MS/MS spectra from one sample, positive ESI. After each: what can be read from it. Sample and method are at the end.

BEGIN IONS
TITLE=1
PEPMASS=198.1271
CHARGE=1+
198.1274 100 C14H16N+ precursor
182.0954 61 C13H12N+ (CH4 lost)
167.0719 25
168.0799 14 C12H10N+ (C2H6 lost)
143.0723 4
180.0787 4
142.0643 3 C10H8N+ (C4H8 lost)
183.1028 3
130.0665 2
181.0896 2
END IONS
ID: Likely formula C14H15N ([M+H]+, ion C14H16N+). Confidence 0.83. Retention time: 1.1 min.

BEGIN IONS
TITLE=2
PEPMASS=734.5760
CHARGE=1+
572.5236 100 C34H70NO5+
734.5711 85 C40H80NO10+ precursor
554.5129 48 C34H68NO4+
616.1778 20
536.5037 8 C34H66NO3+
282.2798 7 C18H36NO+
674.2316 4
184.0729 4
300.2892 2 C18H38NO2+
264.2675 2 C18H34N+
END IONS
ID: C40H79NO10, [M+H]+: HexCer 34:0;O4 or an isomer (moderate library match). Compound class: hexosylceramide. Retention time: 5.8 min.

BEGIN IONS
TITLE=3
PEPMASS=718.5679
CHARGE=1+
718.5727 100 C40H81NO7P+ precursor
184.0736 20 C5H15NO4P+
577.5180 12 C37H69O4+
478.3283 1 C24H49NO6P+
617.1763 1
577.5507 1
480.3471 1 C24H51NO6P+
616.2103 1
429.3716 1
86.0969 1
END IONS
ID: Composition C40H81NO7P+; not identified further. Likely class: Glycerophospholipids. Confidence 0.99. Retention time: 7.0 min.

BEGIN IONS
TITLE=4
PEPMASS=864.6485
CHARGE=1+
864.6418 100 C50H91NO8P+ precursor
806.5624 15
184.0744 11 C5H15NO4P+
806.5922 9
836.6602 5
809.6645 5
811.6566 4
754.5485 4 C43H79O8P+•
804.5710 3 C47H81O8P+•
836.7026 3
END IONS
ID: phosphatidylcholine; PC 42:5; C50H90NO8P; [M+H]+. Sum composition; the individual chains are not resolved. Retention time: 7.7 min.

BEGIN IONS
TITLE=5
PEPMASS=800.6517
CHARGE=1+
800.6527 100 C46H91NO7P+ precursor
184.0727 14 C5H15NO4P+
782.6605 2
392.2834 1
391.2897 1
393.2888 1
659.6054 1
END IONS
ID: Lipid: PC O-38:2 (C46H90NO7P, [M+H]+). Sum composition; the individual chains are not resolved. Retention time: 7.9 min.

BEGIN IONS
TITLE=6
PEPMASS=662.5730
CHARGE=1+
662.5691 100 C41H76NO5+ precursor
341.3055 49 C21H41O3+
645.5435 19 C41H73O5+ (NH3 lost)
361.2700 10
627.5453 7
339.2869 5
287.2337 5
287.2505 5
203.1783 4 C15H23+
645.5698 4
END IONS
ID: Best ion formula, uncertain: C41H76NO5+. Retention time: 8.1 min.

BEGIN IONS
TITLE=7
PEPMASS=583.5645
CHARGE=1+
565.5555 100 C37H73O3+ (H2O lost)
583.5661 62 C37H75O4+ precursor
313.2735 58 C19H37O3+
341.3056 22 C21H41O3+
566.5655 11
413.2658 6
303.1463 5
305.1491 3
301.1304 2
304.1526 2
END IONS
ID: Composition C37H75O4+; not identified further. Likely class: Glycerolipids. Confidence 1.00. Retention time: 8.9 min.

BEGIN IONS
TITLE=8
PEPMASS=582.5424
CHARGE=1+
582.5464 100 C36H72NO4+ precursor
309.2778 72 C20H37O2+
281.2487 30 C18H33O2+
337.3103 30 C22H41O2+
303.1469 20
302.1488 18
301.1434 11
304.1487 9
475.8053 5
565.5522 5
END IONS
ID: Likely formula C36H68O4 ([M+NH4]+, ion C36H72NO4+). Confidence 0.94. Retention time: 9.1 min.

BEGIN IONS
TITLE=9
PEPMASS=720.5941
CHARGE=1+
720.5912 100 C47H78NO4+ precursor
369.3510 82 C27H45+
579.5336 21 C37H71O4+
616.1714 8
335.2193 7
660.1420 7
703.5530 5
618.1777 5
661.1459 5
317.2117 5 C20H29O3+
END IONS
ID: Likely formula C47H74O4 ([M+NH4]+, ion C47H78NO4+). Likely class: Steroids and steroid derivatives. Confidence 0.94. Retention time: 9.1 min.
Ranked candidates for C47H74O4 [M+NH4]+: CCCCCC(O)C=CC1C(=O)C=CC1CC=CCCCC(=O)OC1CCC2(C)C(=CCC3C2CCC2(C)C(C(C)CCCC(C)C)CCC32)C1 (0.53); something else (0.47)

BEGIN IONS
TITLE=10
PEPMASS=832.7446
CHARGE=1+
832.7371 100 C52H98NO6+ precursor
561.4854 13 C36H65O4+
535.4701 12 C34H63O4+
573.4882 10 C37H65O4+
559.4702 9 C36H63O4+
575.5013 8 C37H67O4+
577.5234 6
533.4577 5 C34H61O4+
547.4703 5 C35H63O4+
815.7073 3 C52H95O6+ (NH3 lost)
END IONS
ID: Best ion formula, uncertain: C52H98NO6+. Retention time: 10.1 min.

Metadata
Run type: pooled QC
Title: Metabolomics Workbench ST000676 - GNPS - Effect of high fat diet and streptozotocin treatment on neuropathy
